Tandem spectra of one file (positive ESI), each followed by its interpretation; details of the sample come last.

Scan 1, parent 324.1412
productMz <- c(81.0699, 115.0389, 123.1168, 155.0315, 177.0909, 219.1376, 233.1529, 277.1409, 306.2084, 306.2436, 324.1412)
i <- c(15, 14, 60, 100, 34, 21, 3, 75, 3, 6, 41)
assignment <- c("C6H9+", "C5H7O3+", "C9H15+", "C5H8NaO4+", "C11H13O2+", NA, NA, NA, NA, NA, "C14H23NNaO6+ (precursor)")
-> Likely formula C14H23NO6 ([M+Na]+, ion C14H23NNaO6+). Retention time: 4.6 min.

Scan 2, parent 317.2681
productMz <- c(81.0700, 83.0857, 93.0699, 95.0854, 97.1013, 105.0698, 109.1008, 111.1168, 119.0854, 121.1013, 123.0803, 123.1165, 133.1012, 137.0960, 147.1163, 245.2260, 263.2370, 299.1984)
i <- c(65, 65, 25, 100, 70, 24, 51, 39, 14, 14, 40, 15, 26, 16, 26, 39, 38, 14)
assignment <- c("C6H9+", "C6H11+", "C7H9+", "C7H11+", "C7H13+", "C8H9+", "C8H13+", "C8H15+", "C9H11+", "C9H13+", "C8H11O+", "C9H15+", "C10H13+", "C9H13O+", "C11H15+", "C18H29+", "C18H31O+", NA)
-> Likely formula C18H36O4 ([M+H]+, ion C18H37O4+). Likely class: Fatty Acyls. Retention time: 4.8 min.

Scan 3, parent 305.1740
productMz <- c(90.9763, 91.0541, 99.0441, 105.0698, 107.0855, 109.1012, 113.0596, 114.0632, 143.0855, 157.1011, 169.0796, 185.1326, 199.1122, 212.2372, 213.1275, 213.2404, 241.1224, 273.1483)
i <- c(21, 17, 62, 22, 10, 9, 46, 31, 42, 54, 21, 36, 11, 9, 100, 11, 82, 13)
assignment <- c(NA, "C7H7+", "C5H7O2+", "C8H9+", "C8H11+", "C8H13+", "C6H9O2+", NA, "C11H11+", "C12H13+", NA, "C14H17+", "C14H15O+", NA, "C15H17O+", NA, "C16H17O2+", "C17H21O3+")
-> Ion formula C18H25O4+; adduct and structure open. Retention time: 5.1 min.

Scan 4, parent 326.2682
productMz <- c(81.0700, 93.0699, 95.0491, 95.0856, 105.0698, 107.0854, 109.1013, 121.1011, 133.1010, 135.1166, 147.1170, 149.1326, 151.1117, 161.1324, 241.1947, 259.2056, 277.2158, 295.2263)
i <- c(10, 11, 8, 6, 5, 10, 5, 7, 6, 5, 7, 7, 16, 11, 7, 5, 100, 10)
assignment <- c("C6H9+", "C7H9+", "C6H7O+", "C7H11+", "C8H9+", "C8H11+", "C8H13+", "C9H13+", "C10H13+", "C10H15+", "C11H15+", "C11H17+", "C10H15O+", "C12H17+", "C18H25+", "C18H27O+", "C18H29O2+", "C18H31O3+")
-> Ion formula C19H36NO3+; adduct and structure open. Retention time: 5.4 min.

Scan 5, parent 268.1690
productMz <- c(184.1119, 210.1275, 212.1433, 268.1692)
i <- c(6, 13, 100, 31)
assignment <- c("C13H14N+", "C15H16N+", "C15H18N+", "C18H22NO+ (precursor)")
-> Ion formula C18H22NO+; adduct and structure open. Retention time: 5.6 min.

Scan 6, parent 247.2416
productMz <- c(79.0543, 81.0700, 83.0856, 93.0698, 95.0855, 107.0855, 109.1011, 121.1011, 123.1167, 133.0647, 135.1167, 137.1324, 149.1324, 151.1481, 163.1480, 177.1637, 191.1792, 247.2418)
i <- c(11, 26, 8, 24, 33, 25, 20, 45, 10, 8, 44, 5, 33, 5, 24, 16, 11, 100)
assignment <- c("C6H7+", "C6H9+", "C6H11+", "C7H9+", "C7H11+", "C8H11+", "C8H13+", "C9H13+", "C9H15+", NA, "C10H15+", "C10H17+", "C11H17+", "C11H19+", "C12H19+", "C13H21+", "C14H23+", "C18H31+ (precursor)")
-> Ion formula C18H31+; adduct and structure open. Retention time: 5.6 min.

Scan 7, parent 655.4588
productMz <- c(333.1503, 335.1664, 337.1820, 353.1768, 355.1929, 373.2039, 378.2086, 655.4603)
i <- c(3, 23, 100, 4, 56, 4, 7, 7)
assignment <- c(NA, "C19H27O3S+", "C19H29O3S+", NA, "C19H31O4S+", "C19H33O5S+", NA, "C37H67O7S+ (precursor)")
-> Formula C37H66O7S ([M+H]+), rings plus double bonds: 5. No structure assigned. Retention time: 5.7 min.

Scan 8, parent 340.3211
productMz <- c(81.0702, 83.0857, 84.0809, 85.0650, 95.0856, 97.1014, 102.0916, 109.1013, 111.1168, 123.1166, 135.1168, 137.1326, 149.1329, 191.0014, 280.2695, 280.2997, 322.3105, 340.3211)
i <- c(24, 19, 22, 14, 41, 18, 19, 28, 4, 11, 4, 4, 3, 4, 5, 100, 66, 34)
assignment <- c("C6H9+", "C6H11+", "C5H10N+", "C5H9O+", "C7H11+", "C7H13+", "C5H12NO+", "C8H13+", NA, "C9H15+", "C10H15+", NA, NA, NA, NA, "C19H38N+", "C21H40NO+", "C21H42NO2+ (precursor)")
-> Likely formula C21H41NO2 ([M+H]+, ion C21H42NO2+). Retention time: 6.4 min.
Ranked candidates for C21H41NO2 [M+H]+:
  N-[(E,2S,3R)-3-hydroxynonadec-5-en-2-yl]acetamide, CCCCCCCCCCCCCC=CCC(O)C(C)NC(C)=O 0.18
  something else 0.82

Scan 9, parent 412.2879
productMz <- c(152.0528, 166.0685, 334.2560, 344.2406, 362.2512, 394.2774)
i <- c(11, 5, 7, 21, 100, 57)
assignment <- c("C8H10NS+", "C9H12NS+", "C21H36NS+", "C22H34NS+", "C22H36NOS+", "C23H40NO2S+")
-> Likely formula C23H41NO3S ([M+H]+, ion C23H42NO3S+). Likely class: Azoles. Retention time: 6.7 min.

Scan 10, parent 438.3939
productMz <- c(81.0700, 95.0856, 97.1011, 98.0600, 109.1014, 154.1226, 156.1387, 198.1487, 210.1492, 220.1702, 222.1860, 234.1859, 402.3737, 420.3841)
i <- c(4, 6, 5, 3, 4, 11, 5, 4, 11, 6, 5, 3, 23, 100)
assignment <- c("C6H9+", "C7H11+", "C7H13+", NA, "C8H13+", "C9H16NO+", "C9H18NO+", "C11H20NO2+", "C12H20NO2+", "C14H22NO+", "C14H24NO+", "C15H24NO+", "C27H48NO+", "C27H50NO2+")
-> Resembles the [M+H]+ spectrum of FA 22:1 (m/z 339.3258); the precursor differs by +C5H9NO. Formula C27H51NO3, [M+H]+. The formula is firmer than the structure. Retention time: 6.8 min.

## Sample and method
Organism: Homo sapiens
Acquired on: Q Exactive
Material: tooth powder
Method: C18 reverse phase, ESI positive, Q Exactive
Extract: methanol-water (1:1)
Clinical group: no disease reported
Dataset: phase2 1000 teeth
